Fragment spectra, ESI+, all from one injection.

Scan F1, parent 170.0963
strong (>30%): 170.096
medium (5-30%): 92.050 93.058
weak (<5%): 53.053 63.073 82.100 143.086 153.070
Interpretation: The ion is C12H12N+. Class: Benzene and substituted derivatives. tR 0.1 min.
Annotated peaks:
  170.096: C12H12N+ (precursor)
  153.070: C12H9+ (NH3 lost)
  143.086: C11H11+ (HCN lost)
  93.058: C6H7N+•
  92.050: C6H6N+ (C6H6 lost)

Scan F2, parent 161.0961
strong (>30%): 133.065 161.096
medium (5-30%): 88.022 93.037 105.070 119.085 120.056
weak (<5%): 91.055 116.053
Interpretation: The ion is C11H13O+. tR 0.2 min.
Annotated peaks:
  161.096: C11H13O+ (precursor)
  133.065: C9H9O+ (C2H4 lost)
  119.085: C9H11+ (C2H2O lost)
  105.070: C8H9+ (C3H4O lost)
  91.055: C7H7+ (C4H6O lost)

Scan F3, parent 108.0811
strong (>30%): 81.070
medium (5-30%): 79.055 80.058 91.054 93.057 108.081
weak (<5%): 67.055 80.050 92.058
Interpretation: The ion is C7H10N+. tR 0.3 min.
Annotated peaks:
  108.081: C7H10N+ (precursor)
  91.054: C7H7+ (NH3 lost)
  81.070: C6H9+ (HCN lost)
  79.055: C6H7+ (CH3N lost)

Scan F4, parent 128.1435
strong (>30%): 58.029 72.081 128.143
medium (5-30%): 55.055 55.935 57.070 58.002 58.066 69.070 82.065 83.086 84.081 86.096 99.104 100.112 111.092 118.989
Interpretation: C8H18N+; most likely C8H17N as [M+H]+. No structure assigned. tR 0.3 min.
Annotated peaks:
  128.143: C8H18N+ (precursor)
  100.112: C6H14N+ (C2H4 lost)
  86.096: C5H12N+ (C3H6 lost)
  84.081: C5H10N+ (C3H8 lost)
  83.086: C6H11+ (C2H7N lost)
  72.081: C4H10N+ (C4H8 lost)
  69.070: C5H9+ (C3H9N lost)
  58.066: C3H8N+ (C5H10 lost)
  57.070: C4H9+ (C4H9N lost)
  55.055: C4H7+ (C4H11N lost)

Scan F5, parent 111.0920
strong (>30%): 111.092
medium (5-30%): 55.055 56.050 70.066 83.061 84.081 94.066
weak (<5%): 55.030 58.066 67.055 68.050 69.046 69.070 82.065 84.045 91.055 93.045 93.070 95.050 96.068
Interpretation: The ion is C6H11N2+. tR 0.3 min.
Annotated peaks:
  111.092: C6H11N2+ (precursor)
  94.066: C6H8N+ (NH3 lost)
  84.081: C5H10N+ (HCN lost)
  83.061: C4H7N2+ (C2H4 lost)
  82.065: C5H8N+ (CH3N lost)
  70.066: C4H8N+ (C2H3N lost)
  69.070: C5H9+ (CH2N2 lost)
  69.046: C3H5N2+ (C3H6 lost)
  68.050: C4H6N+ (C2H5N lost)
  67.055: C5H7+ (CH4N2 lost)
  58.066: C3H8N+ (C3H3N lost)
  56.050: C3H6N+ (C3H5N lost)
  55.055: C4H7+ (C2H4N2 lost)
  55.030: C2H3N2+ (C4H8 lost)

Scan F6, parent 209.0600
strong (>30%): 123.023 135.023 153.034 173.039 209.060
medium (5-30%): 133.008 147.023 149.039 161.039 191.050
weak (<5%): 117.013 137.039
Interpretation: Formula only (level 4): ion C14H9O2+; adduct uncertain. tR 0.5 min.

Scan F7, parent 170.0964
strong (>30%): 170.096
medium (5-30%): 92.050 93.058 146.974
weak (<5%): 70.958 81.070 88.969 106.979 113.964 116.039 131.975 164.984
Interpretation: The ion is C12H12N+. Class: Benzene and substituted derivatives. tR 0.5 min.
Annotated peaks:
  170.096: C12H12N+ (precursor)
  93.058: C6H7N+•
  92.050: C6H6N+ (C6H6 lost)
  81.070: C6H9+ (C6H3N lost)

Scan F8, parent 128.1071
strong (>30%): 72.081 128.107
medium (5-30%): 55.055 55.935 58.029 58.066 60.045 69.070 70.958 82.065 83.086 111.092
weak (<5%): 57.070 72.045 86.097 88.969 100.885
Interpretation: The ion is C7H14NO+. tR 0.6 min.
Annotated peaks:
  128.107: C7H14NO+ (precursor)
  86.097: C5H12N+ (C2H2O lost)
  83.086: C6H11+ (CH3NO lost)
  82.065: C5H8N+ (C2H6O lost)
  72.081: C4H10N+ (C3H4O lost)
  72.045: C3H6NO+ (C4H8 lost)
  69.070: C5H9+ (C2H5NO lost)
  60.045: C2H6NO+ (C5H8 lost)
  58.066: C3H8N+ (C4H6O lost)
  58.029: C2H4NO+ (C5H10 lost)
  57.070: C4H9+ (C3H5NO lost)
  55.055: C4H7+ (C3H7NO lost)

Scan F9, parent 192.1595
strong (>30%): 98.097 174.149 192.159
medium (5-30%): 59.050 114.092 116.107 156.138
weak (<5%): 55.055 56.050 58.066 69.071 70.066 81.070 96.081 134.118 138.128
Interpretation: C9H21NO3, seen as [M+H]+. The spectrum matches Triisopropanolamine, CC(O)CN(CC(C)O)CC(C)O (MSI level 2). tR 0.7 min.
Annotated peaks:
  192.159: C9H22NO3+ (precursor)
  174.149: C9H20NO2+ (H2O lost)
  156.138: C9H18NO+ (2 H2O lost)
  138.128: C9H16N+ (3 H2O lost)
  116.107: C6H14NO+ (C3H8O2 lost)
  114.092: C6H12NO+ (C3H10O2 lost)
  98.097: C6H12N+ (C3H10O3 lost)
  96.081: C6H10N+ (C3H12O3 lost)
  81.070: C6H9+
  59.050: C3H7O+

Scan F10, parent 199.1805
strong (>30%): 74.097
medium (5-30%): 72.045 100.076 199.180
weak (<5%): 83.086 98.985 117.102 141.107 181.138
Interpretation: C11H23N2O+; most likely C11H22N2O as [M+H]+. No structure assigned. Class: Organic carbonic acids and derivatives. tR 0.8 min.
Annotated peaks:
  199.180: C11H23N2O+ (precursor)
  100.076: C5H10NO+ (C6H13N lost)
  83.086: C6H11+
  74.097: C4H12N+
  72.045: C3H6NO+
Ranked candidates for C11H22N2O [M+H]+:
  0.20 3-cyclohexyl-1,1-diethylurea, CCN(CC)C(=O)NC1CCCCC1
  0.80 not listed

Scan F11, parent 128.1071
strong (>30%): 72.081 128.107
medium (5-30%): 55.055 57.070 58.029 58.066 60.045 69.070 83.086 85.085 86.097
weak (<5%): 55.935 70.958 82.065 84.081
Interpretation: The ion is C7H14NO+. tR 1.2 min.
Annotated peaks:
  128.107: C7H14NO+ (precursor)
  86.097: C5H12N+ (C2H2O lost)
  84.081: C5H10N+ (C2H4O lost)
  83.086: C6H11+ (CH3NO lost)
  82.065: C5H8N+ (C2H6O lost)
  72.081: C4H10N+ (C3H4O lost)
  69.070: C5H9+ (C2H5NO lost)
  60.045: C2H6NO+ (C5H8 lost)
  58.066: C3H8N+ (C4H6O lost)
  58.029: C2H4NO+ (C5H10 lost)
  57.070: C4H9+ (C3H5NO lost)
  55.055: C4H7+ (C3H7NO lost)

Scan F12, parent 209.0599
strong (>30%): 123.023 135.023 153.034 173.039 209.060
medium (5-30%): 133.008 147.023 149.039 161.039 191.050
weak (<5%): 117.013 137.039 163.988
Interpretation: Formula only (level 4): ion C14H9O2+; adduct uncertain. tR 1.2 min.

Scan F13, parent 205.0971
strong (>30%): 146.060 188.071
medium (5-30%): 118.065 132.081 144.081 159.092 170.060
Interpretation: C11H12N2O2, seen as [M+H]+. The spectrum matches Tryptophan, NC(Cc1c[nH]c2ccccc12)C(=O)O (MSI level 2). The isomer O=C(O)CNCc1c[nH]c2ccccc12 fits about as well. Belongs to Organoheterocyclic compounds / Indoles and derivatives. tR 1.4 min.
Annotated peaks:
  188.071: C11H10NO2+ (NH3 lost)
  170.060: C11H8NO+ (H2O + NH3 lost)
  159.092: C10H11N2+ (CH2O2 lost)
  146.060: C9H8NO+ (C2H5NO lost)
  144.081: C10H10N+ (CH3NO2 lost)
  132.081: C9H10N+ (C2H3NO2 lost)
  118.065: C8H8N+ (C3H5NO2 lost)

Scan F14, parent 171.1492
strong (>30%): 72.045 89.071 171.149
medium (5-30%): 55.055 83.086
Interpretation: C9H19N2O+; most likely C9H18N2O as [M+H]+. No structure assigned. tR 1.5 min.
Annotated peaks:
  171.149: C9H19N2O+ (precursor)
  89.071: C3H9N2O+ (C6H10 lost)
  83.086: C6H11+ (C3H8N2O lost)
  72.045: C3H6NO+ (C6H13N lost)
  55.055: C4H7+
Ranked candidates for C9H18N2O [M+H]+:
  0.28 3-Cyclohexyl-1,1-dimethylurea, CN(C)C(=O)NC1CCCCC1
  0.72 not listed

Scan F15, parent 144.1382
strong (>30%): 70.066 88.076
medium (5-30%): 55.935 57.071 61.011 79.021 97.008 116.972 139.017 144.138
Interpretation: C8H18NO+; most likely C8H17NO as [M+H]+. No structure assigned. tR 1.6 min.
Annotated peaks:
  144.138: C8H18NO+ (precursor)
  88.076: C4H10NO+ (C4H8 lost)
  70.066: C4H8N+ (C4H10O lost)
  57.071: C4H9+ (C4H9NO lost)

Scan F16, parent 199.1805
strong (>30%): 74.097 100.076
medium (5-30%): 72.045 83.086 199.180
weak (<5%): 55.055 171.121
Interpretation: C11H23N2O+; most likely C11H22N2O as [M+H]+. No structure assigned. Class: Organic carbonic acids and derivatives. tR 1.6 min.
Annotated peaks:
  199.180: C11H23N2O+ (precursor)
  100.076: C5H10NO+ (C6H13N lost)
  83.086: C6H11+
  74.097: C4H12N+
  72.045: C3H6NO+
Ranked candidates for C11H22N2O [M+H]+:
  0.20 3-cyclohexyl-1,1-diethylurea, CCN(CC)C(=O)NC1CCCCC1
  0.80 not listed

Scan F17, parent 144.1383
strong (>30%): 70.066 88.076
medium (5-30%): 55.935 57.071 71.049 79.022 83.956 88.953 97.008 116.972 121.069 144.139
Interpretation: C8H18NO+; most likely C8H17NO as [M+H]+. No structure assigned. tR 2.0 min.
Annotated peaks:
  144.139: C8H18NO+ (precursor)
  88.076: C4H10NO+ (C4H8 lost)
  71.049: C4H7O+ (C4H11N lost)
  70.066: C4H8N+ (C4H10O lost)
  57.071: C4H9+ (C4H9NO lost)

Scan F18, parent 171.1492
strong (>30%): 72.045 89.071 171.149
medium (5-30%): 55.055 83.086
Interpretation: C9H19N2O+; most likely C9H18N2O as [M+H]+. No structure assigned. tR 2.1 min.
Annotated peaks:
  171.149: C9H19N2O+ (precursor)
  89.071: C3H9N2O+ (C6H10 lost)
  83.086: C6H11+ (C3H8N2O lost)
  72.045: C3H6NO+ (C6H13N lost)
  55.055: C4H7+
Ranked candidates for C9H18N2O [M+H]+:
  0.28 3-Cyclohexyl-1,1-dimethylurea, CN(C)C(=O)NC1CCCCC1
  0.72 not listed

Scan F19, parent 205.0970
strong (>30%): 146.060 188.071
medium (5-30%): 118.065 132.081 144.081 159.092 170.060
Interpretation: [M+H]+, C11H12N2O2, NC(Cc1c[nH]c2ccccc12)C(=O)O, Tryptophan [level 2] Alternative with the same formula: O=C(O)CNCc1c[nH]c2ccccc12. Compound class: Organoheterocyclic compounds > Indoles and derivatives. tR 2.8 min.
Annotated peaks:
  188.071: C11H10NO2+ (NH3 lost)
  170.060: C11H8NO+ (H2O + NH3 lost)
  159.092: C10H11N2+ (CH2O2 lost)
  146.060: C9H8NO+ (C2H5NO lost)
  144.081: C10H10N+ (CH3NO2 lost)
  132.081: C9H10N+ (C2H3NO2 lost)
  118.065: C8H8N+ (C3H5NO2 lost)

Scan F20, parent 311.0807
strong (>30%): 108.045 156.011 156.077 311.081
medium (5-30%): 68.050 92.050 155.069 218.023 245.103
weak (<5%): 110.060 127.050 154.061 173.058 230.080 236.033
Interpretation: Level 2: Sulfadimethoxine | C12H14N4O4S | [M+H]+ | COc1cc(NS(=O)(=O)c2ccc(N)cc2)nc(OC)n1 The spectrum does not separate it from Sulfadoxine (COc1ncnc(NS(=O)(=O)c2ccc(N)cc2)c1OC). (Benzenoids > Benzene and substituted derivatives). tR 5.9 min.
Annotated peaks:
  311.081: C12H15N4O4S+ (precursor)
  245.103: C12H13N4O2+ (H2O2S lost)
  218.023: C6H8N3O4S+ (C6H7N lost)
  156.077: C6H10N3O2+
  156.011: C6H6NO2S+
  154.061: C6H8N3O2+
  127.050: C5H7N2O2+
  110.060: C6H8NO+
  108.045: C6H6NO+
  92.050: C6H6N+
  68.050: C4H6N+

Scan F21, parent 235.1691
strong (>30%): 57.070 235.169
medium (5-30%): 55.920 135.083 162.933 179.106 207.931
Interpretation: C15H23O2+; most likely C15H22O2 as [M+H]+. No structure assigned. tR 6.9 min.
Annotated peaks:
  235.169: C15H23O2+ (precursor)
  179.106: C11H15O2+ (C4H8 lost)
  57.070: C4H9+
Ranked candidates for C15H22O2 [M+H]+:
  0.30 3,5-Ditert-butyl-4-hydroxybenzaldehyde, CC(C)(C)c1cc(C=O)cc(C(C)(C)C)c1O
  0.70 not listed

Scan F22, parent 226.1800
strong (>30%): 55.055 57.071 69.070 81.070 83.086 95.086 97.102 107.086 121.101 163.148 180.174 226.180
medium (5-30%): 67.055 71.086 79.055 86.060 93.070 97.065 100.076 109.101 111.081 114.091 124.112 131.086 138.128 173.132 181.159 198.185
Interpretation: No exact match. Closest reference: FA 13:1;O2 ([M+H-H2O]+ 227.1642), shifted by -0.9840 (+HN -O). That gives C13H24NO2+. Probably O replaced by NH (such as acid to amide); the site is not known. Treat the relationship as a lead only. tR 7.2 min.
Annotated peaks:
  226.180: C13H24NO2+ (precursor)
  181.159: C12H21O+ (CH3NO lost)
  180.174: C12H22N+ (CH2O2 lost)
  163.148: C12H19+ (CH5NO2 lost)
  138.128: C9H16N+ (C4H8O2 lost)
  124.112: C8H14N+
  121.101: C9H13+
  114.091: C6H12NO+
  111.081: C7H11O+
  109.101: C8H13+
  107.086: C8H11+
  100.076: C5H10NO+
  97.102: C7H13+
  97.065: C6H9O+
  95.086: C7H11+
  93.070: C7H9+
  83.086: C6H11+
  81.070: C6H9+
  79.055: C6H7+
  71.086: C5H11+
  69.070: C5H9+
  67.055: C5H7+
  57.071: C4H9+
  55.055: C4H7+

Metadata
Source: Synechococcus elongatus
Acquired on: Q Exactive HF
Preparation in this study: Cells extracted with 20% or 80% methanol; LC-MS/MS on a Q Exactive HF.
Sample: strain: PCC 7942; extract: 20% methanol; genotype: cutA deletion
Data set: Native metabolomics with CutA (E.coli) and cell extracts
Keywords: Native metabolomics, CutA
Accession: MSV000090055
